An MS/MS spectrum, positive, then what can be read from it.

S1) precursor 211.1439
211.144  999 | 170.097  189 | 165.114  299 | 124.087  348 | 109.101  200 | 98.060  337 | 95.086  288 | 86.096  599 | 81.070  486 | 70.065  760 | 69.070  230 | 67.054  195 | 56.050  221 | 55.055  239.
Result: Ion formula C11H19N2O2+; adduct and structure open. Estimated probability 1.00. Elutes at 4.8 min.
Possible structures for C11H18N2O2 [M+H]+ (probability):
  Cyclo(proline-leucine), CC(C)CC1NC(=O)C2CCCN2C1=O: 20%
  something else: 80%
Fragment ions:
  55.055 = C4H7+
  56.050 = C3H6N+
  67.054 = C5H7+
  69.070 = C5H9+
  70.065 = C4H8N+
  81.070 = C6H9+
  86.096 = C5H12N+
  95.086 = C7H11+
  98.060 = C5H8NO+
  109.101 = C8H13+
  165.114 = C10H15NO+•
  211.144 = precursor

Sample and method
Organism or sample type: Mus musculus
Acquired on: Q Exactive
Method: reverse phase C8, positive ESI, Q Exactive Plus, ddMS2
Treatment: Trypanosoma cruzi infection
Time: 89 days post infection
Material: colon contents
Data set: Mice GIMap Large-Intestine Positive
